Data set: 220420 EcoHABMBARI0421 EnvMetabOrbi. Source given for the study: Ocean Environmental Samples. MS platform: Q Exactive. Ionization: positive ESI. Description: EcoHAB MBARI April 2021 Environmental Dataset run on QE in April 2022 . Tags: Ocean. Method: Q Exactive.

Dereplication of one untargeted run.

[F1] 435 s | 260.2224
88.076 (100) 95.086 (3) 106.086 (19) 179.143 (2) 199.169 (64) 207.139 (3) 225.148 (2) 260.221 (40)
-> Assigned ions: 199.169 C12H23O2+, 106.086 C4H12NO2+, 88.076 C4H10NO+. Composition C14H30NO3+; not identified further. Likely class: Fatty Acyls.

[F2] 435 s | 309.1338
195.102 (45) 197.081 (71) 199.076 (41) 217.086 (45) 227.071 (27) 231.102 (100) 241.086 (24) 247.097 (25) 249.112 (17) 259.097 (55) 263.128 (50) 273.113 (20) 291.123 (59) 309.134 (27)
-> Main product ions: 291.123 C16H19O5+, 259.097 C15H15O4+, 231.102 C14H15O3+, 197.081 C10H13O4+. C16H21O6+; most likely C16H20O6 as [M+H]+. No structure assigned.
Structure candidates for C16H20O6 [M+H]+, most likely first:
  COC1=C(OC)C(=O)C(CCC2(C)CCC(=O)O2)=C(C)C1=O, p=0.30
  COC1=C(OC)C(=O)C(CC=C(C)CCC(=O)O)=C(C)C1=O, p=0.17
  COCC12C(=O)C(OC)=CC(=O)C1CC=C(C)C2CC(=O)O, p=0.09
  C=CCC1=C(C(C)(C)CC(=O)O)C(=O)C(OC)=C(OC)C1=O, p=0.04
  something else, p=0.40

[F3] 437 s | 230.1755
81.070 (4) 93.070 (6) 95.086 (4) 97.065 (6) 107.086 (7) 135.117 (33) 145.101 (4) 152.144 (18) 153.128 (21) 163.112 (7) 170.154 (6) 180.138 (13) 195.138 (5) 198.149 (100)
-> Composition C12H24NO3+; not identified further.

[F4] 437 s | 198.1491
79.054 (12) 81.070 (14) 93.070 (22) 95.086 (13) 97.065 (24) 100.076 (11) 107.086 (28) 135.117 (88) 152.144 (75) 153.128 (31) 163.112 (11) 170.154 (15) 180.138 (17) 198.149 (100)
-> Composition C11H20NO2+; not identified further.

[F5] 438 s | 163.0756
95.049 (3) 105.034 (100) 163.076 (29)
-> C10H11O2+; most likely C10H10O2 as [M+H]+. No structure assigned.
Structure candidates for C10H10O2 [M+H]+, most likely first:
  Allyl benzoate, C=CCOC(=O)c1ccccc1, p=0.30
  cyclopropyl benzoate, O=C(OC1CC1)c1ccccc1, p=0.22
  Benzoylacetone, CC(=O)CC(=O)c1ccccc1, p=0.19
  something else, p=0.29

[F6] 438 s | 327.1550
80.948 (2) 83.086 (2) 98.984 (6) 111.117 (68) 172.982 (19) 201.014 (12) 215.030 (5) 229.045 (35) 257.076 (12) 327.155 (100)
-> Not annotated.

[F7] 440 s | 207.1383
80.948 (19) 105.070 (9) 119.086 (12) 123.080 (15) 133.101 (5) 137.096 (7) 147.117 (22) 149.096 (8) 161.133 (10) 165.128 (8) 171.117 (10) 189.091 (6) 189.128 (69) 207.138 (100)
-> Composition C13H19O2+; not identified further.
Structure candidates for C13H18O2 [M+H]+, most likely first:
  4-Oxo-b-ionone, CC(=O)C=CC1=C(C)C(=O)CCC1(C)C, p=0.07
  3,5,5-trimethyl-4-[(E)-3-oxobut-1-enyl]cyclohex-2-en-1-one, CC(=O)C=CC1C(C)=CC(=O)CC1(C)C, p=0.05
  CC1=CCC2(O1)C(C)=CC(=O)CC2(C)C, p=0.05
  something else, p=0.83

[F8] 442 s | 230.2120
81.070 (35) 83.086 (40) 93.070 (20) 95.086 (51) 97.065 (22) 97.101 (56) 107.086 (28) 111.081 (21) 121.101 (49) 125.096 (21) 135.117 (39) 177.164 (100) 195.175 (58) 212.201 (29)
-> Assigned ions: 195.175 C13H23O+, 177.164 C13H21+, 97.101 C7H13+. Composition C13H28NO2+; not identified further.

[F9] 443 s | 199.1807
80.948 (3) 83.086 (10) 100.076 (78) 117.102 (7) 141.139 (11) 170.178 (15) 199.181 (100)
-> C11H23N2O+; most likely C11H22N2O as [M+H]+. No structure assigned.

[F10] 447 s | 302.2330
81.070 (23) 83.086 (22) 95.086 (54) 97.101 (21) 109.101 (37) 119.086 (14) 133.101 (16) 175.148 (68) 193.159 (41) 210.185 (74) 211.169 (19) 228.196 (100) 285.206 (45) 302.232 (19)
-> Main product ions: 228.196 C13H26NO2+, 210.185 C13H24NO+. Composition C16H32NO4+; not identified further.

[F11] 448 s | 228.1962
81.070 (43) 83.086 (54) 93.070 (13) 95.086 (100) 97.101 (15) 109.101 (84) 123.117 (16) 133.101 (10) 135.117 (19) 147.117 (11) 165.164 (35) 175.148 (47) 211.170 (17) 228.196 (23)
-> Composition C13H26NO2+; not identified further. Likely class: Fatty Acyls.

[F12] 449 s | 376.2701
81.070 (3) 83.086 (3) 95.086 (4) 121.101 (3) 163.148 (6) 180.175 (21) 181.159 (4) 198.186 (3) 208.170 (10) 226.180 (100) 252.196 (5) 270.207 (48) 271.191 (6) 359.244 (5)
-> C19H38NO6+; most likely C19H37NO6 as [M+H]+. No structure assigned.
Structure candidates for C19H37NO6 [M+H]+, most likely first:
  NC(=O)CCCCCCCCCCCC(=O)OCCOCCOCCO (in silico), p=0.10
  something else, p=0.90

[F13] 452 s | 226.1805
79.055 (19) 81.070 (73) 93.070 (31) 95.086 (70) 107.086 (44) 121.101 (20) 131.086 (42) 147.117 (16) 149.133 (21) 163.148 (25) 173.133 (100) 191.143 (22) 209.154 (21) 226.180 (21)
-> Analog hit: Brassylic acid | O=C(O)CCCCCCCCCCCC(=O)O | [M+H-H2O]+ | delta -0.9840 | +HN -O. That gives C13H24NO2+. Suggests O replaced by NH (such as acid to amide). The scaffold is a hypothesis. Possibly an in-source product of F12.

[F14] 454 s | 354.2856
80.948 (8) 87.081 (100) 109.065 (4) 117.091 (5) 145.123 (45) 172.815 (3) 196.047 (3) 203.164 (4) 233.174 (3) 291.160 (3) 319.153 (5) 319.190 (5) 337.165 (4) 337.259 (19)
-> C17H40NO6+; most likely C17H36O6 as [M+NH4]+. No structure assigned. Likely class: Organooxygen compounds.
Structure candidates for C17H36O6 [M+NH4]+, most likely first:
  CCOCC(C)OCC(C)OCC(C)OCC(C)OCC(C)O, p=0.49
  CCOC(C)COC(C)COC(C)COC(C)COC(C)CO, p=0.07
  something else, p=0.44

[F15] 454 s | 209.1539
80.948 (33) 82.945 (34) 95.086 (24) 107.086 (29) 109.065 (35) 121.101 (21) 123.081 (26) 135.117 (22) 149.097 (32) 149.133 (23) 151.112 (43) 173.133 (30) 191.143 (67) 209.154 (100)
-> Composition C13H21O2+; not identified further. May be an in-source fragment of F13.

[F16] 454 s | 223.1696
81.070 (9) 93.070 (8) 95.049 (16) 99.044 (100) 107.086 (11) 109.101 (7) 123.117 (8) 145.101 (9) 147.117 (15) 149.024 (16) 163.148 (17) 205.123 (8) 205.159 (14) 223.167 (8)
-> Fragment formulas: 163.148 C12H19+, 99.044 C5H7O2+. Composition C14H23O2+; not identified further.

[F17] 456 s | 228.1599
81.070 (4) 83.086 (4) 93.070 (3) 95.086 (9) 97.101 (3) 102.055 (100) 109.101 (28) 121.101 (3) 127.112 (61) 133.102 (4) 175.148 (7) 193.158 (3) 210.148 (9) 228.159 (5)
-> Formula C12H21NO3, ion [M+H]+. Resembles C8-homoserine lactone (CCCCCCCC(=O)NC1CCOC1=O) but not peak for peak; possibly an isomer. (Carboxylic acids and derivatives)

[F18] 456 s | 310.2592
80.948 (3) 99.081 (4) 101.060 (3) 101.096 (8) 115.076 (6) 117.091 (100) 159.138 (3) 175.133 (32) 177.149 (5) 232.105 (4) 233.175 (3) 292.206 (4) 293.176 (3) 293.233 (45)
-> C15H36NO5+; most likely C15H32O5 as [M+NH4]+. No structure assigned. Likely class: Organooxygen compounds.
Structure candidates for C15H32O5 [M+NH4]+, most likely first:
  CCCOCC(C)OCC(C)OCC(C)OCC(C)O, p=0.08
  CC(C)OC(C)COC(C)COC(C)COC(C)CO, p=0.05
  2-[2-[2-(2-propoxypropoxy)propoxy]propoxy]propan-1-ol, CCCOC(C)COC(C)COC(C)COC(C)CO (in silico), p=0.04
  CCCOCCCOCCCOCCCOCCCO (in silico), p=0.03
  CC(O)COC(C)COC(C)COC(C)COC(C)C, p=0.03
  something else, p=0.77

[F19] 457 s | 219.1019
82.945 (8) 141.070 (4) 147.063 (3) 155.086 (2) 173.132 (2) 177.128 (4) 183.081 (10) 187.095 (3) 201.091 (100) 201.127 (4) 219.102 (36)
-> Composition C13H15O3+; not identified further.

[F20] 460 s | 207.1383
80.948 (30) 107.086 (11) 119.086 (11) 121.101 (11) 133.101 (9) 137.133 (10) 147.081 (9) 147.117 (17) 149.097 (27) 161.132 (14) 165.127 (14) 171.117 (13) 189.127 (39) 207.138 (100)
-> Main product ions: 189.127 C13H17O+, 165.127 C11H17O+, 149.097 C10H13O+, 147.117 C11H15+. Composition C13H19O2+; not identified further.

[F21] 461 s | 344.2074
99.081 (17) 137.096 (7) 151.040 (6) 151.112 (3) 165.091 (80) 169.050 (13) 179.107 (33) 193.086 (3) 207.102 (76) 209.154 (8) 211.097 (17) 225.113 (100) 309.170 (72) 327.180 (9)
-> C17H30NO6+; most likely C17H26O6 as [M+NH4]+. No structure assigned.

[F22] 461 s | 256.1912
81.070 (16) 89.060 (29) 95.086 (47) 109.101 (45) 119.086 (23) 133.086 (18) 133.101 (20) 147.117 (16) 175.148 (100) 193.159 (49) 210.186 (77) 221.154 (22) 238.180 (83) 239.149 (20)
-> C14H26NO3+; most likely C14H25NO3 as [M+H]+. No structure assigned.

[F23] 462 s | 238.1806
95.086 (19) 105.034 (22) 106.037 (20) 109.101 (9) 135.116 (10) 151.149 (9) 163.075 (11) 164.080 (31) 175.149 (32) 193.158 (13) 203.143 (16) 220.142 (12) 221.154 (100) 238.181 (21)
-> Composition C14H24NO2+; not identified further.

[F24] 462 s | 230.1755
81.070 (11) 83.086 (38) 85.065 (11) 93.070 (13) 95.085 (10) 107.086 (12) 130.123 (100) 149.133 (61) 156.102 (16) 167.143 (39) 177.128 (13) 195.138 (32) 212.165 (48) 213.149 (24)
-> Composition C12H24NO3+; not identified further.

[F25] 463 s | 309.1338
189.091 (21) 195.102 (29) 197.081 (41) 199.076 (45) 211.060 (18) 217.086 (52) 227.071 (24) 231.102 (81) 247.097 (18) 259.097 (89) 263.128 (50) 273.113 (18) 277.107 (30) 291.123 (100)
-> C16H21O6+; most likely C16H20O6 as [M+H]+. No structure assigned. Likely class: Prenol lipids.
Structure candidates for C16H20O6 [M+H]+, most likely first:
  COC1=C(OC)C(=O)C(CCC2(C)CCC(=O)O2)=C(C)C1=O, p=0.30
  COC1=C(OC)C(=O)C(CC=C(C)CCC(=O)O)=C(C)C1=O, p=0.17
  COCC12C(=O)C(OC)=CC(=O)C1CC=C(C)C2CC(=O)O, p=0.09
  C=CCC1=C(C(C)(C)CC(=O)O)C(=O)C(OC)=C(OC)C1=O, p=0.04
  something else, p=0.40

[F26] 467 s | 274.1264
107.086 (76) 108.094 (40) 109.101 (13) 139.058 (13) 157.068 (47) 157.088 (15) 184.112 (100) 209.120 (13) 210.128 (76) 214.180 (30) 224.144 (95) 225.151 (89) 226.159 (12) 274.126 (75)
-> Fragment formulas: 224.144 C16H18N+, 210.128 C15H16N+, 184.112 C13H14N+, 107.086 C8H11+. Best ion formula, uncertain: C16H20NOS+.

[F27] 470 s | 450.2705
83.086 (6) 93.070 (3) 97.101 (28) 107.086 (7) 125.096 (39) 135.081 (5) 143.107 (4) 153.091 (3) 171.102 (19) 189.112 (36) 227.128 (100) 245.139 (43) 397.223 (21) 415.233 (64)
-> Main product ions: 415.233 C21H35O8+, 245.139 C12H21O5+, 227.128 C12H19O4+. Best ion formula, uncertain: C21H40NO9+.

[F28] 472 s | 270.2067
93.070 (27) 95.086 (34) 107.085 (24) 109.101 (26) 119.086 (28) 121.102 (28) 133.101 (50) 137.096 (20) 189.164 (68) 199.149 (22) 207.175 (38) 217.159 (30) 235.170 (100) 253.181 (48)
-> Main product ions: 253.181 C15H25O3+, 235.170 C15H23O2+, 189.164 C14H21+, 133.101 C10H13+. Composition C15H28NO3+; not identified further.

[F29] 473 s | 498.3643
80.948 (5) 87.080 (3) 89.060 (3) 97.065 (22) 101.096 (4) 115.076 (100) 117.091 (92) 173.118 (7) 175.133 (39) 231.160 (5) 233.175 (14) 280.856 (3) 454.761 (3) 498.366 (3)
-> C24H52NO9+; most likely C24H48O9 as [M+NH4]+. No structure assigned.

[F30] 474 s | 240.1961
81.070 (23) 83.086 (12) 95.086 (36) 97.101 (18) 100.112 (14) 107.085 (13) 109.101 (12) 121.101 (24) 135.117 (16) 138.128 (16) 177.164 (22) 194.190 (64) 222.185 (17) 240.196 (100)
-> Composition C14H26NO2+; not identified further.

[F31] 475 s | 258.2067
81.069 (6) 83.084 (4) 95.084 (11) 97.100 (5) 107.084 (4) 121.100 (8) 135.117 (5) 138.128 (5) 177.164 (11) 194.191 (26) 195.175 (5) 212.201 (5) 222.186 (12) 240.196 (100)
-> C14H28NO3+; most likely C14H27NO3 as [M+H]+. No structure assigned. Likely class: Fatty Acyls.
Structure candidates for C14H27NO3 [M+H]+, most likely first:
  14-amino-14-oxotetradecanoic acid, NC(=O)CCCCCCCCCCCCC(=O)O (in silico), p=0.12
  14-amino-7-oxotetradecanoic acid, NCCCCCCCC(=O)CCCCCC(=O)O, p=0.06
  something else, p=0.82

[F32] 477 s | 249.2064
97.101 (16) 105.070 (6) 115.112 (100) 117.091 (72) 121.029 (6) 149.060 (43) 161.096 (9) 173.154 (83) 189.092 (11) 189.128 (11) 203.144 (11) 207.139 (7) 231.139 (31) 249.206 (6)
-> Main product ions: 173.154 C10H21O2+, 117.091 C6H13O2+, 115.112 C7H15O+, 105.070 C8H9+, 97.101 C7H13+. C13H29O4+; most likely C13H28O4 as [M+H]+. No structure assigned. Likely class: Organooxygen compounds.

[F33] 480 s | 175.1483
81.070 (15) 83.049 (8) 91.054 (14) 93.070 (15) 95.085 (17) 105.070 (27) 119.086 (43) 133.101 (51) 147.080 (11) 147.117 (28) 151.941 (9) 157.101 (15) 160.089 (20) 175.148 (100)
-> Peaks explained: 147.117 C11H15+, 133.101 C10H13+, 119.086 C9H11+, 105.070 C8H9+. Composition C13H19+; not identified further.
Structure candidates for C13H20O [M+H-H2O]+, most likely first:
  2,5,5-trimethyl-1,3,6,7-tetrahydronaphthalen-2-ol, CC1(O)CC=C2C(=CCCC2(C)C)C1, p=0.12
  CC1=CC2=CC(O)CC(C)(C)C2CC1 (in silico), p=0.03
  something else, p=0.85
